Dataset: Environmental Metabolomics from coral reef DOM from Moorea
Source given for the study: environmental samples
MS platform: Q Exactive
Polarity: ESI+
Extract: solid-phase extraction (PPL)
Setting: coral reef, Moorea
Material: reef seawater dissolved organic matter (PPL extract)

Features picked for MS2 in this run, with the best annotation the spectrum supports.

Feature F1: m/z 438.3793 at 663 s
m/z 89.0599=1.00 133.0861=0.77 239.1493=0.75[C10H23O6+] 177.1125=0.14 85.1014=0.08[C6H13+] 421.3530=0.07[C23H49O6+] 151.0967=0.07[C6H15O4+] 195.1230=0.06[C8H19O5+]
Result: C23H52NO6+; most likely C23H48O6 as [M+NH4]+. No structure assigned.
Possible structures for C23H48O6 [M+NH4]+ (probability): 2-[2-[2-[2-(2-tridecoxyethoxy)ethoxy]ethoxy]ethoxy]ethanol, CCCCCCCCCCCCCOCCOCCOCCOCCOCCO (30%) | other (70%)

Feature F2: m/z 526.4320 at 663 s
m/z 89.0599=1.00 133.0861=0.65 327.2017=0.23[C14H31O8+] 177.1124=0.16 85.1014=0.10[C6H13+] 509.4055=0.04[C27H57O8+] 87.0443=0.04 283.1752=0.03 239.1494=0.03
Result: C27H60NO8+; most likely C27H56O8 as [M+NH4]+. No structure assigned.
Possible structures for C27H56O8 [M+NH4]+ (probability): CCCCCCCCCCCCCOCCOCCOCCOCCOCCOCCOCCO (19%) | CCCCCCCCCCCC(C)OCCOCCOCCOCCOCCOCCOCCO (in silico) (10%) | other (71%)

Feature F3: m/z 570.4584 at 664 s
m/z 89.0599=1.00[C4H9O2+] 133.0861=0.56[C6H13O3+] 177.1125=0.17[C8H17O4+] 85.1014=0.13[C6H13+] 371.2283=0.09[C16H35O9+] 145.1225=0.08 227.1048=0.07 87.0443=0.05[C4H7O2+] 553.4271=0.04 413.2308=0.03 117.0912=0.03[C6H13O2+]
Result: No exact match. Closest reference: Polidocanol, CCCCCCCCCCCCOCCOCCOCCOCCOCCOCCOCCOCCOCCO ([M+NH4]+ 600.4681), shifted by -30.0106 (-CH2O). 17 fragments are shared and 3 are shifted. Ion C29H64NO9+, neutral C29H60O9. The scaffold is a hypothesis.

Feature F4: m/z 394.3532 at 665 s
m/z 195.1230=1.00[C8H19O5+] 89.0599=0.92 133.0861=0.54 85.1014=0.13[C6H13+] 177.1125=0.11 151.0968=0.09[C6H15O4+] 107.0704=0.09[C4H11O3+] 377.3269=0.08[C21H45O5+] 394.3478=0.05
Result: C21H48NO5+; most likely C21H44O5 as [M+NH4]+. No structure assigned.
Possible structures for C21H44O5 [M+NH4]+ (probability): 2-[2-[2-(2-tridecoxyethoxy)ethoxy]ethoxy]ethanol, CCCCCCCCCCCCCOCCOCCOCCOCCO (13%) | 2-[2-[2-(2-tridecan-7-yloxyethoxy)ethoxy]ethoxy]ethanol, CCCCCCC(CCCCCC)OCCOCCOCCOCCO (6%) | CCCCCCCCCCCC(C)OCCOCCOCCOCCO (in silico) (4%) | other (77%)

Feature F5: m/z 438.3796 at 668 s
m/z 89.0600=1.00 133.0862=0.68 239.1494=0.48[C10H23O6+] 85.1013=0.15[C6H13+] 421.3532=0.12[C23H49O6+] 177.1124=0.10 115.0754=0.10[C6H11O2+] 103.0757=0.08[C5H11O2+] 227.2013=0.07[C14H27O2+] 389.2686=0.06 129.0916=0.05[C7H13O2+] 177.1277=0.05[C12H17O+] 117.0549=0.05[C5H9O3+]
Result: C23H52NO6+; most likely C23H48O6 as [M+NH4]+. No structure assigned.
Possible structures for C23H48O6 [M+NH4]+ (probability): 2-[2-[2-[2-(2-tridecoxyethoxy)ethoxy]ethoxy]ethoxy]ethanol, CCCCCCCCCCCCCOCCOCCOCCOCCOCCO (30%) | other (70%)

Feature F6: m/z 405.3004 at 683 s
m/z 373.2738=1.00[C24H37O3+] 177.1277=0.79[C12H17O+] 135.0805=0.35[C9H11O+] 81.0701=0.21[C6H9+] 179.1434=0.20[C12H19O+] 93.0700=0.15[C7H9+] 159.1173=0.14[C12H15+] 135.1166=0.14[C10H15+] 95.0856=0.14[C7H11+] 97.0650=0.13[C6H9O+] 107.0858=0.13[C8H11+] 191.1432=0.12[C13H19O+] 133.1013=0.10[C10H13+] 121.1013=0.10[C9H13+] 101.0963=0.09[C6H13O+] 123.0806=0.08[C8H11O+] 149.1328=0.08[C11H17+] 109.0649=0.08[C7H9O+]
Result: The ion is C25H41O4+.

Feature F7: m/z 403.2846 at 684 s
m/z 403.2847=1.00[C25H39O4+ (precursor)] 371.2590=0.71[C24H35O3+] 207.1382=0.33[C13H19O2+] 179.1432=0.31[C12H19O+] 233.1539=0.27[C15H21O2+] 177.1276=0.23[C12H17O+] 111.0806=0.17[C7H11O+] 189.1274=0.17[C13H17O+] 161.1326=0.17[C12H17+] 95.0856=0.16[C7H11+] 81.0702=0.16[C6H9+] 191.1073=0.15[C12H15O2+] 171.1167=0.14[C13H15+] 93.0700=0.13[C7H9+] 301.2169=0.13[C20H29O2+] 353.2489=0.12[C24H33O2+] 107.0855=0.12[C8H11+] 187.1120=0.12[C13H15O+]
Result: The ion is C25H39O4+.

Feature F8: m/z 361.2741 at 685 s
m/z 361.2744=1.00[C23H37O3+ (precursor)] 177.1276=0.41[C12H17O+] 135.0806=0.40[C9H11O+] 329.2476=0.35[C22H33O2+] 301.2522=0.11[C21H33O+] 81.0699=0.06[C6H9+] 191.1433=0.06[C13H19O+] 95.0855=0.06[C7H11+] 119.0857=0.06[C9H11+] 133.1013=0.06[C10H13+] 109.0650=0.05[C7H9O+] 121.1013=0.05[C9H13+] 107.0854=0.05[C8H11+] 93.0701=0.05[C7H9+] 149.0962=0.05[C10H13O+] 109.1013=0.04[C8H13+] 105.0700=0.04[C8H9+] 145.1013=0.04[C11H13+]
Result: The ion is C23H37O3+.

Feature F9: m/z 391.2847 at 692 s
m/z 193.1226=1.00[C12H17O2+] 165.1276=0.90[C11H17O+] 391.2844=0.88[C24H39O4+ (precursor)] 359.2578=0.84[C23H35O3+] 147.1170=0.70[C11H15+] 179.1432=0.60[C12H19O+] 175.1122=0.44[C12H15O+] 179.1071=0.43[C11H15O2+] 151.1122=0.37[C10H15O+] 225.1486=0.36[C13H21O3+] 133.1013=0.35[C10H13+] 81.0701=0.20[C6H9+] 119.0857=0.16[C9H11+] 91.0545=0.15[C7H7+] 101.0598=0.15[C5H9O2+] 163.1121=0.15[C11H15O+] 207.1386=0.13[C13H19O2+] 99.0441=0.11[C5H7O2+]
Result: The ion is C24H39O4+.

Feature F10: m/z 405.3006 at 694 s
m/z 405.3006=1.00[C25H41O4+ (precursor)] 317.2474=0.65[C21H33O2+] 373.2742=0.35[C24H37O3+] 135.0806=0.13[C9H11O+] 177.1279=0.11[C12H17O+] 107.0857=0.11[C8H11+] 89.0600=0.11 135.1171=0.10[C10H15+] 95.0859=0.10[C7H11+] 81.0701=0.10[C6H9+] 119.0858=0.09[C9H11+] 133.1013=0.09[C10H13+] 191.1066=0.09[C12H15O2+] 175.1120=0.09[C12H15O+] 109.0649=0.08[C7H9O+] 161.0958=0.08[C11H13O+] 93.0702=0.06[C7H9+] 137.0963=0.06[C9H13O+]
Result: The ion is C25H41O4+.

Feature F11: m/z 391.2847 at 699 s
m/z 275.2005=1.00[C18H27O2+] 359.2584=0.28[C23H35O3+] 191.1068=0.23[C12H15O2+] 391.2840=0.17[C24H39O4+ (precursor)] 85.0650=0.16[C5H9O+] 245.1749=0.15[C13H25O4+] 149.1327=0.14[C11H17+] 203.1433=0.10[C14H19O+] 177.1276=0.10[C12H17O+] 167.1432=0.08[C11H19O+] 81.0701=0.06[C6H9+] 331.2626=0.05[C22H35O2+] 93.0700=0.05[C7H9+] 159.1170=0.04[C12H15+] 83.0857=0.04[C6H11+] 95.0855=0.03 107.0855=0.03 97.0649=0.03
Result: Ion formula probably C24H39O4+.

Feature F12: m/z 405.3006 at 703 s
m/z 373.2744=1.00[C24H37O3+] 405.3004=0.36[C25H41O4+ (precursor)] 207.1384=0.20[C13H19O2+] 189.1276=0.17[C13H17O+] 161.1327=0.15[C12H17+] 193.1228=0.15[C12H17O2+] 289.2166=0.11[C19H29O2+] 171.1173=0.10[C13H15+] 345.2799=0.10[C23H37O2+] 81.0701=0.07[C6H9+] 123.0804=0.07[C8H11O+] 95.0855=0.06[C7H11+] 147.1170=0.06[C11H15+] 179.1438=0.06[C12H19O+] 111.0441=0.06[C6H7O2+] 97.0651=0.05[C6H9O+] 133.1015=0.05[C10H13+] 109.0650=0.05[C7H9O+]
Result: The ion is C25H41O4+.
